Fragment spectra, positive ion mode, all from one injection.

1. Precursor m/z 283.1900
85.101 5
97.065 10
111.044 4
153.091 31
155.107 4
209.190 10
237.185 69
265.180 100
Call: Likely formula C16H26O4 ([M+H]+, ion C16H27O4+). Confidence 1.00. RT = 4.4 min.
Peak formulas, by exact mass: 265.180 C16H25O3+ loss of H2O | 237.185 C15H25O2+ loss of CH2O2 | 209.190 C14H25O+ loss of C2H2O3 | 153.091 C9H13O2+ loss of C7H14O2 | 97.065 C6H9O+ loss of C10H18O3 | 85.101 C6H13+ loss of C10H14O4

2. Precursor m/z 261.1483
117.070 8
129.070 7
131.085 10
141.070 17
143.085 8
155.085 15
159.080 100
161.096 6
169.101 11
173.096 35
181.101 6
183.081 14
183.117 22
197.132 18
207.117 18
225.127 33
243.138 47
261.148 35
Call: Ion formula C16H21O3+; adduct and structure open. Confidence 1.00. RT = 4.5 min.
Peak formulas, by exact mass: 261.148 C16H21O3+ precursor | 243.138 C16H19O2+ loss of H2O | 225.127 C16H17O+ loss of 2 H2O | 207.117 C16H15+ loss of 3 H2O | 197.132 C15H17+ loss of CH2O2 + H2O | 183.117 C14H15+ loss of C2H6O3 | 183.081 C13H11O+ loss of C3H10O2 | 181.101 C14H13+ loss of C2H8O3 | 173.096 C12H13O+ loss of C4H8O2 | 169.101 C13H13+ loss of C3H8O3 | 161.096 C11H13O+ loss of C5H8O2 | 159.080 C11H11O+ loss of C5H10O2 | 155.085 C12H11+ loss of C4H10O3 | 143.085 C11H11+ loss of C5H10O3 | 141.070 C11H9+ loss of C5H12O3 | 131.085 C10H11+ loss of C6H10O3 | 129.070 C10H9+ loss of C6H12O3 | 117.070 C9H9+ loss of C7H12O3

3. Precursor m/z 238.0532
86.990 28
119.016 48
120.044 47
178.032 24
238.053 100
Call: Likely formula C11H11NO3S ([M+H]+, ion C11H12NO3S+). Likely class: Carboxylic acids and derivatives. Confidence 1.00. RT = 4.6 min.
Structure candidates for C11H11NO3S [M+H]+, most likely first: COC(=O)C1CSC(c2ccccc2O)=N1: 46% | other: 54%
Peak formulas, by exact mass: 238.053 C11H12NO3S+ precursor | 178.032 C9H8NOS+ loss of C2H4O2 | 120.044 C7H6NO+ loss of C4H6O2S | 119.016 C4H7O2S+ loss of C7H5NO | 86.990 C3H3OS+ loss of C8H9NO2

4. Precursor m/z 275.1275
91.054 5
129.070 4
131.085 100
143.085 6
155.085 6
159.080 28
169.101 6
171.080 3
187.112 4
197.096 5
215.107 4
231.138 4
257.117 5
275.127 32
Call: Ion formula C16H19O4+; adduct and structure open. Confidence 1.00. RT = 4.4 min.
Peak formulas, by exact mass: 275.127 C16H19O4+ precursor | 257.117 C16H17O3+ loss of H2O | 215.107 C14H15O2+ loss of C2H4O2 | 197.096 C14H13O+ loss of C2H6O3 | 187.112 C13H15O+ loss of C3H4O3 | 169.101 C13H13+ loss of C3H6O4 | 159.080 C11H11O+ loss of C5H8O3 | 155.085 C12H11+ loss of C4H8O4 | 143.085 C11H11+ loss of C5H8O4 | 131.085 C10H11+ loss of C6H8O4 | 91.054 C7H7+ loss of C9H12O4

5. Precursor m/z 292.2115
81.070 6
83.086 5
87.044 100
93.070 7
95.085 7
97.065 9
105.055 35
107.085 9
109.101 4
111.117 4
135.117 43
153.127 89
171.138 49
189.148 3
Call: Likely formula C14H26O5 ([M+NH4]+, ion C14H30NO5+). Confidence 0.99. RT = 4.5 min.
Structure candidates for C14H26O5 [M+NH4]+, most likely first: 3-(3-hydroxybutanoyloxy)decanoic acid, CCCCCCCC(CC(=O)O)OC(=O)CC(C)O: 26% | 10-(3-carboxypropoxy)decanoic acid, O=C(O)CCCCCCCCCOCCCC(=O)O: 9% | O=C(O)CCCCCCCCCOC(=O)CCCO (in silico): 3% | other: 62%
Peak formulas, by exact mass: 171.138 C10H19O2+ loss of C4H11NO3 | 153.127 C10H17O+ loss of C4H13NO4 | 135.117 C10H15+ loss of C4H15NO5 | 111.117 C8H15+ loss of C6H15NO5 | 107.085 C8H11+ loss of C6H19NO5 | 105.055 C4H9O3+ loss of C10H21NO2 | 97.065 C6H9O+ loss of C8H21NO4 | 95.085 C7H11+ loss of C7H19NO5 | 93.070 C7H9+ loss of C7H21NO5 | 87.044 C4H7O2+ | 83.086 C6H11+ | 81.070 C6H9+

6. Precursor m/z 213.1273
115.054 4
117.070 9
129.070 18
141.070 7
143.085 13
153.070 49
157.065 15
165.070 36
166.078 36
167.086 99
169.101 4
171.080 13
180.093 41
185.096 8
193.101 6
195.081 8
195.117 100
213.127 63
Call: Ion formula C15H17O+; adduct and structure open. Confidence 1.00. RT = 4.6 min.
Peak formulas, by exact mass: 213.127 C15H17O+ precursor | 195.117 C15H15+ loss of H2O | 185.096 C13H13O+ loss of C2H4 | 180.093 C14H12+• | 171.080 C12H11O+ loss of C3H6 | 169.101 C13H13+ loss of C2H4O | 167.086 C13H11+ loss of C2H6O | 166.078 C13H10+• | 165.070 C13H9+ loss of C2H8O | 157.065 C11H9O+ loss of C4H8 | 153.070 C12H9+ loss of C3H8O | 143.085 C11H11+ loss of C4H6O | 141.070 C11H9+ loss of C4H8O | 129.070 C10H9+ loss of C5H8O | 117.070 C9H9+ loss of C6H8O

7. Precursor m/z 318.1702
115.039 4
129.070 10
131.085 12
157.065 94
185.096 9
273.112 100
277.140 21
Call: Ion formula C18H24NO4+; adduct and structure open. Confidence 0.97. RT = 4.2 min.
Peak formulas, by exact mass: 273.112 C16H17O4+ loss of C2H7N | 185.096 C13H13O+ loss of C5H11NO3 | 157.065 C11H9O+ loss of C7H15NO3 | 131.085 C10H11+ loss of C8H13NO4 | 129.070 C10H9+ loss of C8H15NO4 | 115.039 C5H7O3+

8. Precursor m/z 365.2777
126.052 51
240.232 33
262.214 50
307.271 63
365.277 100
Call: Lauramidopropyl betaine, CCCCCCCCCCCC(=O)NCCC[N+](C)(C)CC(=O)[O-] or a close isomer (C19H38N2O3, [M+Na]+). Likely class: Carboxylic acids and derivatives. Confidence 0.94. RT = 4.2 min.
Structure candidates for C19H38N2O3 [M+Na]+, most likely first: Lauramidopropyl betaine, CCCCCCCCCCCC(=O)NCCC[N+](C)(C)CC(=O)[O-]: 94% | other: 6%
Peak formulas, by exact mass: 365.277 C19H38N2NaO3+ precursor | 307.271 C17H36N2NaO+ loss of C2H2O2 | 262.214 C15H29NNaO+ loss of C4H9NO2 | 240.232 C15H30NO+ loss of C4H8NNaO2 | 126.052 C4H9NNaO2+

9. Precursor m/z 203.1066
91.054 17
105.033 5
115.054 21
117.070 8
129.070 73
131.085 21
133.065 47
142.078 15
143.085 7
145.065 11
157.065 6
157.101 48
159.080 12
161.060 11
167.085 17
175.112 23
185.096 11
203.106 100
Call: Ion formula C13H15O2+; adduct and structure open. Confidence 1.00. RT = 4.4 min.
Peak formulas, by exact mass: 203.106 C13H15O2+ precursor | 185.096 C13H13O+ loss of H2O | 175.112 C12H15O+ loss of CO | 167.085 C13H11+ loss of 2 H2O | 161.060 C10H9O2+ loss of C3H6 | 159.080 C11H11O+ loss of C2H4O | 157.101 C12H13+ loss of CH2O2 | 157.065 C11H9O+ loss of C2H6O | 145.065 C10H9O+ loss of C3H6O | 143.085 C11H11+ loss of C2H4O2 | 142.078 C11H10+• | 133.065 C9H9O+ loss of C4H6O | 131.085 C10H11+ loss of C3H4O2 | 129.070 C10H9+ loss of C3H6O2 | 117.070 C9H9+ loss of C4H6O2 | 115.054 C9H7+ loss of C4H8O2 | 105.033 C7H5O+ loss of C6H10O | 91.054 C7H7+ loss of C6H8O2

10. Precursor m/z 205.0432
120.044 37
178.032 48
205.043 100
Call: Likely formula C10H8N2OS ([M+H]+, ion C10H9N2OS+). Confidence 0.92. RT = 4.3 min.
Structure candidates for C10H8N2OS [M+H]+, most likely first: 2-(2H-1,4-benzoxazin-3-ylsulfanyl)acetonitrile, N#CCSC1=Nc2ccccc2OC1: 15% | 4-[(E)-1,3-thiazol-2-yliminomethyl]phenol, Oc1ccc(C=Nc2nccs2)cc1: 6% | other: 79%
Peak formulas, by exact mass: 205.043 C10H9N2OS+ precursor | 178.032 C9H8NOS+ loss of HCN | 120.044 C7H6NO+ loss of C3H3NS

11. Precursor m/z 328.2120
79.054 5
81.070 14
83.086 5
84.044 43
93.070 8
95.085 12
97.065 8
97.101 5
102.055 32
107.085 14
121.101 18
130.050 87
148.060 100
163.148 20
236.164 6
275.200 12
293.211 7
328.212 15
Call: Ion formula C17H30NO5+; adduct and structure open. Likely class: Carboxylic acids and derivatives. Confidence 0.99. RT = 4.6 min.
Peak formulas, by exact mass: 328.212 C17H30NO5+ precursor | 236.164 C14H22NO2+ loss of C3H8O3 | 163.148 C12H19+ loss of C5H11NO5 | 148.060 C5H10NO4+ loss of C12H20O | 130.050 C5H8NO3+ loss of C12H22O2 | 121.101 C9H13+ | 107.085 C8H11+ | 102.055 C4H8NO2+ | 97.101 C7H13+ | 97.065 C6H9O+ | 95.085 C7H11+ | 93.070 C7H9+ | 84.044 C4H6NO+ | 83.086 C6H11+ | 81.070 C6H9+ | 79.054 C6H7+

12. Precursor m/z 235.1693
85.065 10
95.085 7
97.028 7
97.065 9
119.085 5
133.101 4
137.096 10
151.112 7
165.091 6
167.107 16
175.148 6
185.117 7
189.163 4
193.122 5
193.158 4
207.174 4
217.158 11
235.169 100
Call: Ion formula C15H23O2+; adduct and structure open. Confidence 1.00. RT = 4.5 min.
Peak formulas, by exact mass: 235.169 C15H23O2+ precursor | 217.158 C15H21O+ loss of H2O | 207.174 C14H23O+ loss of CO | 193.158 C13H21O+ loss of C2H2O | 193.122 C12H17O2+ loss of C3H6 | 189.163 C14H21+ loss of CH2O2 | 175.148 C13H19+ loss of C2H4O2 | 167.107 C10H15O2+ loss of C5H8 | 165.091 C10H13O2+ loss of C5H10 | 151.112 C10H15O+ loss of C5H8O | 137.096 C9H13O+ loss of C6H10O | 133.101 C10H13+ loss of C5H10O2 | 119.085 C9H11+ loss of C6H12O2 | 97.065 C6H9O+ loss of C9H14O | 97.028 C5H5O2+ loss of C10H18 | 95.085 C7H11+ loss of C8H12O2 | 85.065 C5H9O+ loss of C10H14O

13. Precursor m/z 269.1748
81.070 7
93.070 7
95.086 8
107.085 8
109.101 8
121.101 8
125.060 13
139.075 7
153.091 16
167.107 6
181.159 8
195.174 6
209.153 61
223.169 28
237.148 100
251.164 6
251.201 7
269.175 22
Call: Likely formula C15H24O4 ([M+H]+, ion C15H25O4+). Confidence 0.84. RT = 4.5 min.
Peak formulas, by exact mass: 269.175 C15H25O4+ precursor | 251.164 C15H23O3+ loss of H2O | 237.148 C14H21O3+ loss of CH4O | 223.169 C14H23O2+ loss of CH2O2 | 209.153 C13H21O2+ loss of C2H4O2 | 195.174 C13H23O+ loss of C2H2O3 | 181.159 C12H21O+ loss of C3H4O3 | 167.107 C10H15O2+ loss of C5H10O2 | 153.091 C9H13O2+ loss of C6H12O2 | 139.075 C8H11O2+ loss of C7H14O2 | 125.060 C7H9O2+ loss of C8H16O2 | 121.101 C9H13+ loss of C6H12O4 | 109.101 C8H13+ loss of C7H12O4 | 107.085 C8H11+ loss of C7H14O4 | 95.086 C7H11+ loss of C8H14O4 | 93.070 C7H9+ loss of C8H16O4 | 81.070 C6H9+ loss of C9H16O4

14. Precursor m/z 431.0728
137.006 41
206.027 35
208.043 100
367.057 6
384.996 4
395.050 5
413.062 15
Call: Likely formula C20H18N2O5S2 ([M+H]+, ion C20H19N2O5S2+). Confidence 0.91. RT = 4.3 min.
Peak formulas, by exact mass: 413.062 C20H17N2O4S2+ loss of H2O | 395.050 C20H15N2O3S2+ loss of 2 H2O | 367.057 C19H15N2O2S2+ loss of CH2O2 + H2O | 208.043 C10H10NO2S+ | 206.027 C10H8NO2S+ | 137.006 C7H5OS+

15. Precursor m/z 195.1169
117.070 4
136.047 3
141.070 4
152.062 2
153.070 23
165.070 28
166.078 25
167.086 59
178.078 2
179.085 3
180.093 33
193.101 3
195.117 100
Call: Ion formula C15H15+; adduct and structure open. Confidence 1.00. RT = 4.6 min.
Peak formulas, by exact mass: 195.117 C15H15+ precursor | 180.093 C14H12+• | 179.085 C14H11+ loss of CH4 | 167.086 C13H11+ loss of C2H4 | 166.078 C13H10+• | 165.070 C13H9+ loss of C2H6 | 153.070 C12H9+ loss of C3H6 | 141.070 C11H9+ loss of C4H6 | 117.070 C9H9+ loss of C6H6

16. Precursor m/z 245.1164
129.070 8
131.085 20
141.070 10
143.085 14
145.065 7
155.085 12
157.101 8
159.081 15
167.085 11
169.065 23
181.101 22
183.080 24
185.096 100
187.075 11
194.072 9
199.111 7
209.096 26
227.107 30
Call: Ion formula C15H17O3+; adduct and structure open. Confidence 1.00. RT = 4.4 min.
Peak formulas, by exact mass: 227.107 C15H15O2+ loss of H2O | 209.096 C15H13O+ loss of 2 H2O | 199.111 C14H15O+ loss of CH2O2 | 187.075 C12H11O2+ loss of C3H6O | 185.096 C13H13O+ loss of C2H4O2 | 183.080 C13H11O+ loss of C2H6O2 | 181.101 C14H13+ loss of CH2O2 + H2O | 169.065 C12H9O+ loss of C3H8O2 | 167.085 C13H11+ loss of C2H6O3 | 159.081 C11H11O+ loss of C4H6O2 | 157.101 C12H13+ loss of C3H4O3 | 155.085 C12H11+ loss of C3H6O3 | 145.065 C10H9O+ loss of C5H8O2 | 143.085 C11H11+ loss of C4H6O3 | 141.070 C11H9+ loss of C4H8O3 | 131.085 C10H11+ loss of C5H6O3 | 129.070 C10H9+ loss of C5H8O3

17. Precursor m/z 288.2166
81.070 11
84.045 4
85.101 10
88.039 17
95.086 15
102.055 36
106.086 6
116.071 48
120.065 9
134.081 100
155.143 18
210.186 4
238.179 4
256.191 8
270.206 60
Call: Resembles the [M+H]+ spectrum of Thr-C10:0 (CCCCCCCCCC(=O)NC(C(=O)O)C(C)O, m/z 274.2013); the precursor differs by +CH2. (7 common, 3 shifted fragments) Formula C15H29NO4, [M+H]+. The formula is firmer than the structure. RT = 4.5 min.
Peak formulas, by exact mass: 270.206 C15H28NO3+ loss of H2O | 256.191 C14H26NO3+ loss of CH4O | 210.186 C13H24NO+ loss of C2H6O3 | 155.143 C10H19O+ loss of C5H11NO3 | 134.081 C5H12NO3+ loss of C10H18O | 120.065 C4H10NO3+ loss of C11H20O | 116.071 C5H10NO2+ loss of C10H20O2 | 102.055 C4H8NO2+ loss of C11H22O2 | 95.086 C7H11+ loss of C8H19NO4 | 85.101 C6H13+ | 84.045 C4H6NO+ | 81.070 C6H9+

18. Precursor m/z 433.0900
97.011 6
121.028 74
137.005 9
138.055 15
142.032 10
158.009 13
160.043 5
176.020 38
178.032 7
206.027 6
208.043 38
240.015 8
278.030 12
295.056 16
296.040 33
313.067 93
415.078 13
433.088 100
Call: Likely formula C20H20N2O5S2 ([M+H]+, ion C20H21N2O5S2+). Confidence 0.97. RT = 4.6 min.
Peak formulas, by exact mass: 433.088 C20H21N2O5S2+ precursor | 415.078 C20H19N2O4S2+ loss of H2O | 313.067 C13H17N2O3S2+ loss of C7H4O2 | 296.040 C13H14NO3S2+ loss of C7H7NO2 | 295.056 C13H15N2O2S2+ loss of C7H6O3 | 278.030 C13H12NO2S2+ loss of C7H9NO3 | 240.015 C10H10NO2S2+ loss of C10H11NO3 | 208.043 C10H10NO2S+ | 206.027 C10H8NO2S+ | 178.032 C9H8NOS+ | 176.020 C6H10NOS2+ | 160.043 C6H10NO2S+ | 158.009 C6H8NS2+ | 142.032 C6H8NOS+ | 138.055 C7H8NO2+ | 137.005 C7H5OS+ | 121.028 C7H5O2+ | 97.011 C5H5S+

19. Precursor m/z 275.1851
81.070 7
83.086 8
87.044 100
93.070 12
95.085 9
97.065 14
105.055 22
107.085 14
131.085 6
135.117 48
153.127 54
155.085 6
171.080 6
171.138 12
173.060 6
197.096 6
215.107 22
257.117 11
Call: Likely formula C14H26O5 ([M+H]+, ion C14H27O5+). Confidence 0.95. RT = 4.5 min.
Peak formulas, by exact mass: 171.138 C10H19O2+ loss of C4H8O3 | 153.127 C10H17O+ loss of C4H10O4 | 135.117 C10H15+ loss of C4H12O5 | 131.085 C10H11+ loss of C4H16O5 | 107.085 C8H11+ loss of C6H16O5 | 105.055 C4H9O3+ loss of C10H18O2 | 97.065 C6H9O+ loss of C8H18O4 | 95.085 C7H11+ loss of C7H16O5 | 93.070 C7H9+ loss of C7H18O5 | 87.044 C4H7O2+ loss of C10H20O3 | 83.086 C6H11+ loss of C8H16O5 | 81.070 C6H9+ loss of C8H18O5

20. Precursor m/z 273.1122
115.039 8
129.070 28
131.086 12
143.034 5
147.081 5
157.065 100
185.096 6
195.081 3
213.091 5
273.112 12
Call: Ion formula C16H17O4+; adduct and structure open. Confidence 1.00. RT = 4.3 min.
Peak formulas, by exact mass: 273.112 C16H17O4+ precursor | 213.091 C14H13O2+ loss of C2H4O2 | 185.096 C13H13O+ loss of C3H4O3 | 157.065 C11H9O+ loss of C5H8O3 | 147.081 C10H11O+ loss of C6H6O3 | 143.034 C6H7O4+ loss of C10H10 | 131.086 C10H11+ loss of C6H6O4 | 129.070 C10H9+ loss of C6H8O4 | 115.039 C5H7O3+ loss of C11H10O

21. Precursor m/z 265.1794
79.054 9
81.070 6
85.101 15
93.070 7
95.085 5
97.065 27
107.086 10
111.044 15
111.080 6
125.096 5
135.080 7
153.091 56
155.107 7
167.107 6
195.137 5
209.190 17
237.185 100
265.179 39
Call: Ion formula C16H25O3+; adduct and structure open. Confidence 0.96. RT = 4.4 min.
Peak formulas, by exact mass: 265.179 C16H25O3+ precursor | 237.185 C15H25O2+ loss of CO | 209.190 C14H25O+ loss of C2O2 | 195.137 C12H19O2+ loss of C4H6O | 167.107 C10H15O2+ loss of C6H10O | 155.107 C9H15O2+ loss of C7H10O | 153.091 C9H13O2+ loss of C7H12O | 135.080 C9H11O+ loss of C7H14O2 | 125.096 C8H13O+ loss of C8H12O2 | 111.080 C7H11O+ loss of C9H14O2 | 111.044 C6H7O2+ loss of C10H18O | 107.086 C8H11+ loss of C8H14O3 | 97.065 C6H9O+ loss of C10H16O2 | 95.085 C7H11+ loss of C9H14O3 | 93.070 C7H9+ loss of C9H16O3 | 85.101 C6H13+ loss of C10H12O3 | 81.070 C6H9+ loss of C10H16O3 | 79.054 C6H7+ loss of C10H18O3

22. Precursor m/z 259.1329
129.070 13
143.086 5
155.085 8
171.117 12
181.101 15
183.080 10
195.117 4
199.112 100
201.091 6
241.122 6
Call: Likely formula C16H18O3 ([M+H]+, ion C16H19O3+). Confidence 0.75. RT = 4.2 min.
Peak formulas, by exact mass: 241.122 C16H17O2+ loss of H2O | 201.091 C13H13O2+ loss of C3H6O | 199.112 C14H15O+ loss of C2H4O2 | 195.117 C15H15+ loss of CH2O2 + H2O | 183.080 C13H11O+ loss of C3H8O2 | 181.101 C14H13+ loss of C2H6O3 | 171.117 C13H15+ loss of C3H4O3 | 155.085 C12H11+ loss of C4H8O3 | 143.086 C11H11+ loss of C5H8O3 | 129.070 C10H9+ loss of C6H10O3

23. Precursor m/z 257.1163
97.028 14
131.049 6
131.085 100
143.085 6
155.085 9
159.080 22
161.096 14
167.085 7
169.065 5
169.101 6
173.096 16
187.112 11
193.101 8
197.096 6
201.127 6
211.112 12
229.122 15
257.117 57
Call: Ion formula C16H17O3+; adduct and structure open. Confidence 1.00. RT = 4.4 min.
Peak formulas, by exact mass: 257.117 C16H17O3+ precursor | 229.122 C15H17O2+ loss of CO | 211.112 C15H15O+ loss of CH2O2 | 201.127 C14H17O+ loss of C2O2 | 197.096 C14H13O+ loss of C2H4O2 | 193.101 C15H13+ loss of CH2O2 + H2O | 187.112 C13H15O+ loss of C3H2O2 | 173.096 C12H13O+ loss of C4H4O2 | 169.101 C13H13+ loss of C3H4O3 | 169.065 C12H9O+ loss of C4H8O2 | 167.085 C13H11+ loss of C3H6O3 | 161.096 C11H13O+ loss of C5H4O2 | 159.080 C11H11O+ loss of C5H6O2 | 155.085 C12H11+ loss of C4H6O3 | 143.085 C11H11+ loss of C5H6O3 | 131.085 C10H11+ loss of C6H6O3 | 131.049 C9H7O+ loss of C7H10O2 | 97.028 C5H5O2+ loss of C11H12O

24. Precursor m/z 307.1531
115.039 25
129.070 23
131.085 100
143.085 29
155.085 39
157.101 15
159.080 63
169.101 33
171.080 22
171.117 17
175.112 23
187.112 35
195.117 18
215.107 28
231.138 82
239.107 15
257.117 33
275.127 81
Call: Likely formula C17H22O5 ([M+H]+, ion C17H23O5+). Confidence 0.90. RT = 4.5 min.
Peak formulas, by exact mass: 275.127 C16H19O4+ loss of CH4O | 257.117 C16H17O3+ loss of CH6O2 | 239.107 C16H15O2+ loss of CH8O3 | 231.138 C15H19O2+ loss of C2H4O3 | 215.107 C14H15O2+ loss of C3H8O3 | 195.117 C15H15+ loss of C2H8O5 | 187.112 C13H15O+ loss of C4H8O4 | 175.112 C12H15O+ loss of C5H8O4 | 171.117 C13H15+ loss of C4H8O5 | 171.080 C12H11O+ loss of C5H12O4 | 169.101 C13H13+ loss of C4H10O5 | 159.080 C11H11O+ loss of C6H12O4 | 157.101 C12H13+ loss of C5H10O5 | 155.085 C12H11+ loss of C5H12O5 | 143.085 C11H11+ loss of C6H12O5 | 131.085 C10H11+ loss of C7H12O5 | 129.070 C10H9+ loss of C7H14O5 | 115.039 C5H7O3+ loss of C12H16O2

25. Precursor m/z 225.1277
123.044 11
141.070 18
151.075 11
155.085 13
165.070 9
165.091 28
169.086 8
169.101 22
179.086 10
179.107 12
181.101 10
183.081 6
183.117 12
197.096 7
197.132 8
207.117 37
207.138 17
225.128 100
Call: Ion formula C16H17O+; adduct and structure open. Confidence 0.99. RT = 4.6 min.
Peak formulas, by exact mass: 225.128 C16H17O+ precursor | 207.117 C16H15+ loss of H2O | 197.132 C15H17+ loss of CO | 197.096 C14H13O+ loss of C2H4 | 183.117 C14H15+ loss of C2H2O | 183.081 C13H11O+ loss of C3H6 | 181.101 C14H13+ loss of C2H4O | 179.086 C14H11+ loss of C2H6O | 169.101 C13H13+ loss of C3H4O | 165.070 C13H9+ loss of C3H8O | 155.085 C12H11+ loss of C4H6O | 141.070 C11H9+ loss of C5H8O

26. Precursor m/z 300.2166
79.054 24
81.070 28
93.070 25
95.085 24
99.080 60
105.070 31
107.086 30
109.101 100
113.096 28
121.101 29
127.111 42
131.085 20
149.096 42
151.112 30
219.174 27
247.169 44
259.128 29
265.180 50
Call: Ion formula C16H30NO4+; adduct and structure open. Confidence 0.93. RT = 4.5 min.
Peak formulas, by exact mass: 265.180 C16H25O3+ loss of H2O + NH3 | 247.169 C16H23O2+ loss of 2 H2O + NH3 | 219.174 C15H23O+ loss of CH7NO3 | 151.112 C10H15O+ loss of C6H15NO3 | 149.096 C10H13O+ loss of C6H17NO3 | 131.085 C10H11+ loss of C6H19NO4 | 127.111 C8H15O+ loss of C8H15NO3 | 121.101 C9H13+ loss of C7H17NO4 | 113.096 C7H13O+ loss of C9H17NO3 | 109.101 C8H13+ loss of C8H17NO4 | 107.086 C8H11+ loss of C8H19NO4 | 105.070 C8H9+ loss of C8H21NO4 | 99.080 C6H11O+ | 95.085 C7H11+ | 93.070 C7H9+ | 81.070 C6H9+ | 79.054 C6H7+

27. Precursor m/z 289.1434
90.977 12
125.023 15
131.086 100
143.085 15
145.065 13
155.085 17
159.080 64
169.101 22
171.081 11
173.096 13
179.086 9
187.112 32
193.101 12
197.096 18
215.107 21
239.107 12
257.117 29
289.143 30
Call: Ion formula C17H21O4+; adduct and structure open. Confidence 1.00. RT = 4.3 min.
Peak formulas, by exact mass: 289.143 C17H21O4+ precursor | 257.117 C16H17O3+ loss of CH4O | 239.107 C16H15O2+ loss of CH6O2 | 215.107 C14H15O2+ loss of C3H6O2 | 197.096 C14H13O+ loss of C3H8O3 | 193.101 C15H13+ loss of C2H8O4 | 187.112 C13H15O+ loss of C4H6O3 | 179.086 C14H11+ loss of C3H10O4 | 173.096 C12H13O+ loss of C5H8O3 | 171.081 C12H11O+ loss of C5H10O3 | 169.101 C13H13+ loss of C4H8O4 | 159.080 C11H11O+ loss of C6H10O3 | 155.085 C12H11+ loss of C5H10O4 | 145.065 C10H9O+ loss of C7H12O3 | 143.085 C11H11+ loss of C6H10O4 | 131.086 C10H11+ loss of C7H10O4 | 125.023 C6H5O3+ loss of C11H16O

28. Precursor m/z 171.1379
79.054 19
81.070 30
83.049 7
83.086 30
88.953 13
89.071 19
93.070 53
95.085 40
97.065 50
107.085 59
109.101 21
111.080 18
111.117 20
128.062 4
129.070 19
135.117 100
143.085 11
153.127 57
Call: Ion formula C10H19O2+; adduct and structure open. Confidence 1.00. RT = 4.5 min.
Peak formulas, by exact mass: 153.127 C10H17O+ loss of H2O | 135.117 C10H15+ loss of 2 H2O | 111.117 C8H15+ loss of C2H4O2 | 111.080 C7H11O+ loss of C3H8O | 109.101 C8H13+ loss of C2H6O2 | 107.085 C8H11+ loss of C2H8O2 | 97.065 C6H9O+ loss of C4H10O | 95.085 C7H11+ loss of C3H8O2 | 93.070 C7H9+ loss of C3H10O2 | 83.086 C6H11+ loss of C4H8O2 | 83.049 C5H7O+ loss of C5H12O | 81.070 C6H9+ loss of C4H10O2 | 79.054 C6H7+ loss of C4H12O2

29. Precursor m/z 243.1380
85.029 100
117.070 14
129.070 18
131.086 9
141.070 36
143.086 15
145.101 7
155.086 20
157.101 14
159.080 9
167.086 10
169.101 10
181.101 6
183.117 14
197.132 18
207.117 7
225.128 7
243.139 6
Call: Ion formula C16H19O2+; adduct and structure open. Confidence 0.99. RT = 4.2 min.
Peak formulas, by exact mass: 243.139 C16H19O2+ precursor | 225.128 C16H17O+ loss of H2O | 207.117 C16H15+ loss of 2 H2O | 197.132 C15H17+ loss of CH2O2 | 183.117 C14H15+ loss of C2H4O2 | 181.101 C14H13+ loss of C2H6O2 | 169.101 C13H13+ loss of C3H6O2 | 167.086 C13H11+ loss of C3H8O2 | 159.080 C11H11O+ loss of C5H8O | 157.101 C12H13+ loss of C4H6O2 | 155.086 C12H11+ loss of C4H8O2 | 145.101 C11H13+ loss of C5H6O2 | 143.086 C11H11+ loss of C5H8O2 | 141.070 C11H9+ loss of C5H10O2 | 131.086 C10H11+ loss of C6H8O2 | 129.070 C10H9+ loss of C6H10O2 | 117.070 C9H9+ loss of C7H10O2 | 85.029 C4H5O2+ loss of C12H14

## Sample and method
Organism: Pseudomonas
MS platform: Q Exactive
Preparation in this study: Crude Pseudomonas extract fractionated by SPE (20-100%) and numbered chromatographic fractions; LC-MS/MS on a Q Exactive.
Fraction: 9
Title: Fractions Pseudomonas
Tags: Bioactivity guided fractionation
